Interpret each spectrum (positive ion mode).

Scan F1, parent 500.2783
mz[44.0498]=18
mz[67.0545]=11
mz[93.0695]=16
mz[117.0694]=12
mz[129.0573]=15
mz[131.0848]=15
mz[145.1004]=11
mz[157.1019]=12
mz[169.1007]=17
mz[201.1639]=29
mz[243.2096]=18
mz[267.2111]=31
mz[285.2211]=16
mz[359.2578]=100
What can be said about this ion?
Fragments are those of a lysophosphatidylethanolamine. Mass fits LPE 20:5, C25H42NO7P, as [M+H]+.
Peaks: m/z 359.2578 C23H35O3+ | m/z 285.2211 C20H29O+ | m/z 267.2111 C20H27+ | m/z 243.2096 C18H27+ | m/z 201.1639 C15H21+ | m/z 169.1007 C13H13+ | m/z 157.1019 C12H13+ | m/z 145.1004 C11H13+ | m/z 131.0848 C10H11+ | m/z 129.0573 C9H7N+• | m/z 117.0694 C9H9+ | m/z 93.0695 C7H9+ | m/z 67.0545 C5H7+ | m/z 44.0498 C2H6N+

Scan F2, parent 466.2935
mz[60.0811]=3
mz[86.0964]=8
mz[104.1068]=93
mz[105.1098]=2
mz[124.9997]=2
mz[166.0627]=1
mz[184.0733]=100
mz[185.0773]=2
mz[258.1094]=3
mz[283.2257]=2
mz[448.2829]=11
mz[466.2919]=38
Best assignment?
lysophosphatidylcholine; LPC 14:1; C22H44NO7P; [M+H]+.
Peaks: m/z 466.2919 C22H45NO7P+ (precursor) | m/z 448.2829 C22H43NO6P+ | m/z 184.0733 C5H15NO4P+ | m/z 104.1068 C5H14NO+ | m/z 86.0964 C5H12N+

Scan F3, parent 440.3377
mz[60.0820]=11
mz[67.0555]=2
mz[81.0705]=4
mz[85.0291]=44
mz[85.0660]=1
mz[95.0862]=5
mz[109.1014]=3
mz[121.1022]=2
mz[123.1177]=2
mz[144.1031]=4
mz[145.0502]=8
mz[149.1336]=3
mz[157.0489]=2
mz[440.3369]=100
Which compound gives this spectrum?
acylcarnitine; CAR 18:2;O; C25H45NO5; [M+H]+.
Peaks: m/z 440.3369 C25H46NO5+ (precursor) | m/z 145.0502 C6H9O4+ | m/z 123.1177 C9H15+ | m/z 109.1014 C8H13+ | m/z 95.0862 C7H11+ | m/z 85.0291 C4H5O2+ | m/z 81.0705 C6H9+

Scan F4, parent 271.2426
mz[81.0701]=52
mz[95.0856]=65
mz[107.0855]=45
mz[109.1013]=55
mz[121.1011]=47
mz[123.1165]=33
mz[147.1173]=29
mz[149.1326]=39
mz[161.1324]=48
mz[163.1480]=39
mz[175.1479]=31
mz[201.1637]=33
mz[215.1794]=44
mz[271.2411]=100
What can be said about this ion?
Composition C20H31+; not identified further. (p = 1.00).
Peaks: m/z 271.2411 C20H31+ (precursor) | m/z 215.1794 C16H23+ | m/z 201.1637 C15H21+ | m/z 175.1479 C13H19+ | m/z 163.1480 C12H19+ | m/z 161.1324 C12H17+ | m/z 149.1326 C11H17+ | m/z 147.1173 C11H15+ | m/z 123.1165 C9H15+ | m/z 121.1011 C9H13+ | m/z 109.1013 C8H13+ | m/z 107.0855 C8H11+ | m/z 95.0856 C7H11+ | m/z 81.0701 C6H9+

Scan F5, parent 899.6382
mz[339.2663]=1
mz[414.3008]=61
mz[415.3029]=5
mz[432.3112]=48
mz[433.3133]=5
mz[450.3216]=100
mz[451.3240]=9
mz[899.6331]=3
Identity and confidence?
Composition C52H87N2O10+; not identified further. Class: Steroids and steroid derivatives. (p = 1.00).
Peaks: m/z 899.6331 C52H87N2O10+ (precursor) | m/z 450.3216 C26H44NO5+ | m/z 432.3112 C26H42NO4+ | m/z 414.3008 C26H40NO3+

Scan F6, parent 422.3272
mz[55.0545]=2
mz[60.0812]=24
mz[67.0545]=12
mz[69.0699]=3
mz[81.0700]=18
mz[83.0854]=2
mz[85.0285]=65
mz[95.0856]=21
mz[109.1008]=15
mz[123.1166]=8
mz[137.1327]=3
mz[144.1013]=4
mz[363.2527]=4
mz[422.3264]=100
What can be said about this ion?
[M+H]+ of CAR 18:3, C25H43NO4 (rule-based lipid annotation).
Peaks: m/z 422.3264 C25H44NO4+ (precursor) | m/z 363.2527 C22H35O4+ | m/z 144.1013 C7H14NO2+ | m/z 137.1327 C10H17+ | m/z 123.1166 C9H15+ | m/z 109.1008 C8H13+ | m/z 95.0856 C7H11+ | m/z 85.0285 C4H5O2+ | m/z 81.0700 C6H9+ | m/z 69.0699 C5H9+ | m/z 67.0545 C5H7+ | m/z 60.0812 C3H10N+

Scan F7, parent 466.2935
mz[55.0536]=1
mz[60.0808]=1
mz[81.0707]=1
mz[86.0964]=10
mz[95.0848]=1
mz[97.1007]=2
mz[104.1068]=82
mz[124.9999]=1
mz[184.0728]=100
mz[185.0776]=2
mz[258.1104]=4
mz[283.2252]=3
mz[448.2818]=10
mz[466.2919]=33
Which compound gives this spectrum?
[M+H]+ of LPC 14:1, C22H44NO7P (rule-based lipid annotation).
Peaks: m/z 466.2919 C22H45NO7P+ (precursor) | m/z 448.2818 C22H43NO6P+ | m/z 258.1104 C8H21NO6P+ | m/z 184.0728 C5H15NO4P+ | m/z 104.1068 C5H14NO+ | m/z 86.0964 C5H12N+

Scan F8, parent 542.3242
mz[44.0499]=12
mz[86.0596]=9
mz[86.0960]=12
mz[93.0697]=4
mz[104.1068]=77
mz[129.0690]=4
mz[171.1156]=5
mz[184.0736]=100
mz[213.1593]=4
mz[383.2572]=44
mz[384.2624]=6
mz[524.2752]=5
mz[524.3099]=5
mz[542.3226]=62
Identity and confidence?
[M+H]+ of LPC 20:5, C28H48NO7P (rule-based lipid annotation).
Peaks: m/z 542.3226 C28H49NO7P+ (precursor) | m/z 383.2572 C25H35O3+ | m/z 184.0736 C5H15NO4P+ | m/z 171.1156 C13H15+ | m/z 129.0690 C10H9+ | m/z 104.1068 C5H14NO+ | m/z 93.0697 C7H9+ | m/z 86.0960 C5H12N+ | m/z 86.0596 C4H8NO+ | m/z 44.0499 C2H6N+

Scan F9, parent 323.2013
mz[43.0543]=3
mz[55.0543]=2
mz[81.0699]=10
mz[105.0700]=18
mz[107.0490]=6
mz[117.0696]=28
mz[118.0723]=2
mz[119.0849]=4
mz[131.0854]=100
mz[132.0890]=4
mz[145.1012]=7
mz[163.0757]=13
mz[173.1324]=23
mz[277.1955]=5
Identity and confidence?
Composition C22H27O2+; not identified further. (p = 0.99).
Peaks: m/z 277.1955 C21H25+ | m/z 173.1324 C13H17+ | m/z 163.0757 C10H11O2+ | m/z 145.1012 C11H13+ | m/z 131.0854 C10H11+ | m/z 117.0696 C9H9+ | m/z 107.0490 C7H7O+ | m/z 105.0700 C8H9+ | m/z 81.0699 C6H9+

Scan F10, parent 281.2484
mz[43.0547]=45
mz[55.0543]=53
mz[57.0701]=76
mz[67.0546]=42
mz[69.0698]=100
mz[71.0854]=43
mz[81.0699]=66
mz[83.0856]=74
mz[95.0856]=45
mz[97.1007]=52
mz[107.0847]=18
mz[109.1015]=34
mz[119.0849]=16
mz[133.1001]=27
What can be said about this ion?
Composition C18H33O2+; not identified further. (p = 1.00).
Peaks: m/z 133.1001 C10H13+ | m/z 119.0849 C9H11+ | m/z 109.1015 C8H13+ | m/z 107.0847 C8H11+ | m/z 97.1007 C7H13+ | m/z 95.0856 C7H11+ | m/z 83.0856 C6H11+ | m/z 81.0699 C6H9+ | m/z 71.0854 C5H11+ | m/z 69.0698 C5H9+ | m/z 67.0546 C5H7+ | m/z 57.0701 C4H9+ | m/z 55.0543 C4H7+ | m/z 43.0547 C3H7+

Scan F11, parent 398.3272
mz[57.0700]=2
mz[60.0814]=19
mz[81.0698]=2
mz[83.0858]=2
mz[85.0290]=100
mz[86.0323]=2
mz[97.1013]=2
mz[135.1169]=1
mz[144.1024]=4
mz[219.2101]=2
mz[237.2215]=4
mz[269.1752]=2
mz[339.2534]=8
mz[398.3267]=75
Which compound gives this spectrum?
acylcarnitine; CAR 16:1; C23H43NO4; [M+H]+.
Peaks: m/z 398.3267 C23H44NO4+ (precursor) | m/z 339.2534 C20H35O4+ | m/z 85.0290 C4H5O2+ | m/z 60.0814 C3H10N+

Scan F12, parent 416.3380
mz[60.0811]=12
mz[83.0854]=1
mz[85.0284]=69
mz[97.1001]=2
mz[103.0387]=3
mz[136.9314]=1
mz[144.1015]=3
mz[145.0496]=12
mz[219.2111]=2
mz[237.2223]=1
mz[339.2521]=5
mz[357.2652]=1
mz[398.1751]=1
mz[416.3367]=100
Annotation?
[M+H]+ of CAR 16:0;O, C23H45NO5 (rule-based lipid annotation).
Peaks: m/z 416.3367 C23H46NO5+ (precursor) | m/z 339.2521 C20H35O4+ | m/z 145.0496 C6H9O4+ | m/z 144.1015 C7H14NO2+ | m/z 103.0387 C4H7O3+ | m/z 85.0284 C4H5O2+ | m/z 60.0811 C3H10N+

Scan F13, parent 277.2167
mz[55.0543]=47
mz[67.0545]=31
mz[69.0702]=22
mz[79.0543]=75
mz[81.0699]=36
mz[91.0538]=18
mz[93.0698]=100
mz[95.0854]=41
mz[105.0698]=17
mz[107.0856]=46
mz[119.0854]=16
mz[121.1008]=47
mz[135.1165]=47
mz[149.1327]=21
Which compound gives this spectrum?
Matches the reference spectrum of FA 18:3;O: C18H30O3, ion [M+H-H2O]+.
Peaks: m/z 149.1327 C11H17+ | m/z 135.1165 C10H15+ | m/z 121.1008 C9H13+ | m/z 119.0854 C9H11+ | m/z 107.0856 C8H11+ | m/z 105.0698 C8H9+ | m/z 95.0854 C7H11+ | m/z 93.0698 C7H9+ | m/z 91.0538 C7H7+ | m/z 81.0699 C6H9+ | m/z 79.0543 C6H7+ | m/z 69.0702 C5H9+ | m/z 67.0545 C5H7+ | m/z 55.0543 C4H7+

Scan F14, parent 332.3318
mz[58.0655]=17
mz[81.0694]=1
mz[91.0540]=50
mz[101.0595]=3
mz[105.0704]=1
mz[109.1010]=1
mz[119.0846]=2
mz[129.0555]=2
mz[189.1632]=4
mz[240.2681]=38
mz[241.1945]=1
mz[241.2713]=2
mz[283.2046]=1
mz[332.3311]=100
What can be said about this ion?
Benzyl-dimethyl-tetradecylammonium, CCCCCCCCCCCCCC[N+](C)(C)Cc1ccccc1 or a close isomer (C23H42N, [M]+). (p = 0.93).
Peaks: m/z 332.3311 C23H42N+ (precursor) | m/z 240.2681 C16H34N+ | m/z 189.1632 C14H21+ | m/z 119.0846 C9H11+ | m/z 91.0540 C7H7+ | m/z 58.0655 C3H8N+
Structure candidates for C23H42N [M]+, most likely first: Benzyl-dimethyl-tetradecylammonium, CCCCCCCCCCCCCC[N+](C)(C)Cc1ccccc1, p=0.93 | something else, p=0.07

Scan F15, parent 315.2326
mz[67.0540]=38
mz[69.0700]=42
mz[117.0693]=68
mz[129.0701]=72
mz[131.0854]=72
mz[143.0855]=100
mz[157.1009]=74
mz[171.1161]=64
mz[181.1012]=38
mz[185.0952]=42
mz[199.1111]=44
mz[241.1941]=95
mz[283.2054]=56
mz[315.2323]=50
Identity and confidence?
Composition C21H31O2+; not identified further. (p = 1.00).
Peaks: m/z 315.2323 C21H31O2+ (precursor) | m/z 283.2054 C20H27O+ | m/z 241.1941 C18H25+ | m/z 199.1111 C14H15O+ | m/z 185.0952 C13H13O+ | m/z 171.1161 C13H15+ | m/z 157.1009 C12H13+ | m/z 143.0855 C11H11+ | m/z 131.0854 C10H11+ | m/z 129.0701 C10H9+ | m/z 117.0693 C9H9+ | m/z 69.0700 C5H9+ | m/z 67.0540 C5H7+

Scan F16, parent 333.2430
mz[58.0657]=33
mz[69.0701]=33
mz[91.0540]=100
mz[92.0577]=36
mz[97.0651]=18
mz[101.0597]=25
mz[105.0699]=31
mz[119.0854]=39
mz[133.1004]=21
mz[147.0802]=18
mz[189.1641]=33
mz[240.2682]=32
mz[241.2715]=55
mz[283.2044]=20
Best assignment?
Composition C21H33O3+; not identified further. (p = 1.00).
Peaks: m/z 283.2044 C20H27O+ | m/z 189.1641 C14H21+ | m/z 147.0802 C10H11O+ | m/z 133.1004 C10H13+ | m/z 119.0854 C9H11+ | m/z 105.0699 C8H9+ | m/z 101.0597 C5H9O2+ | m/z 97.0651 C6H9O+ | m/z 91.0540 C7H7+ | m/z 69.0701 C5H9+

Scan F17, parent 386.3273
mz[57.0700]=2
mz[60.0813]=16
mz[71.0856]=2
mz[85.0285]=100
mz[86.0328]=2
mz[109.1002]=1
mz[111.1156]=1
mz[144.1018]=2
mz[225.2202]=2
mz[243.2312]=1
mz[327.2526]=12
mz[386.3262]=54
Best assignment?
acylcarnitine; CAR 15:0; C22H43NO4; [M+H]+. The spectrum gives chain length, not branching or attachment site.
Peaks: m/z 386.3262 C22H44NO4+ (precursor) | m/z 327.2526 C19H35O4+ | m/z 85.0285 C4H5O2+ | m/z 60.0813 C3H10N+

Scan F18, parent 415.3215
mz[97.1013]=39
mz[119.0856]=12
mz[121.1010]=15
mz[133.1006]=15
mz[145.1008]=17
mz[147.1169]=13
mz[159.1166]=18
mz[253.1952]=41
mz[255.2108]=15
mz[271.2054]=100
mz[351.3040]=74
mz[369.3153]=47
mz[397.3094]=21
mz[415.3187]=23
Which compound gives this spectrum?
Composition C27H43O3+; not identified further. (p = 1.00).
Peaks: m/z 415.3187 C27H43O3+ (precursor) | m/z 397.3094 C27H41O2+ | m/z 369.3153 C26H41O+ | m/z 351.3040 C26H39+ | m/z 271.2054 C19H27O+ | m/z 255.2108 C19H27+ | m/z 253.1952 C19H25+ | m/z 159.1166 C12H15+ | m/z 147.1169 C11H15+ | m/z 145.1008 C11H13+ | m/z 133.1006 C10H13+ | m/z 121.1010 C9H13+ | m/z 119.0856 C9H11+ | m/z 97.1013 C7H13+

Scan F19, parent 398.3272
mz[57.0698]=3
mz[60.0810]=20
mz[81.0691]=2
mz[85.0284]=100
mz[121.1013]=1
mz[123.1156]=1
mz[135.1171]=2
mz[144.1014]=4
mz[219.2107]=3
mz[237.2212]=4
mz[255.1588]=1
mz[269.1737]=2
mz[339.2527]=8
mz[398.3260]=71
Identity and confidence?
acylcarnitine; CAR 16:1; C23H43NO4; [M+H]+.
Peaks: m/z 398.3260 C23H44NO4+ (precursor) | m/z 339.2527 C20H35O4+ | m/z 237.2212 C16H29O+ | m/z 144.1014 C7H14NO2+ | m/z 85.0284 C4H5O2+ | m/z 60.0810 C3H10N+

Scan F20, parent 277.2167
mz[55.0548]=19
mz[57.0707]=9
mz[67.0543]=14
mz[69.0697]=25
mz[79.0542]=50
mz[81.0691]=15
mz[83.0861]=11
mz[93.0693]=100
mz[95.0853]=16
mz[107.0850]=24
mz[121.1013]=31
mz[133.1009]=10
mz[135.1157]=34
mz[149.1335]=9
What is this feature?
Composition C18H29O2+; not identified further. (p = 1.00).
Peaks: m/z 135.1157 C10H15+ | m/z 133.1009 C10H13+ | m/z 121.1013 C9H13+ | m/z 107.0850 C8H11+ | m/z 95.0853 C7H11+ | m/z 93.0693 C7H9+ | m/z 83.0861 C6H11+ | m/z 81.0691 C6H9+ | m/z 79.0542 C6H7+ | m/z 69.0697 C5H9+ | m/z 67.0543 C5H7+ | m/z 57.0707 C4H9+ | m/z 55.0548 C4H7+

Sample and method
Sample origin: Homo sapiens
MS platform: 6545 Q-TOF LC/MS
Dose: 10 uL injection
Dataset: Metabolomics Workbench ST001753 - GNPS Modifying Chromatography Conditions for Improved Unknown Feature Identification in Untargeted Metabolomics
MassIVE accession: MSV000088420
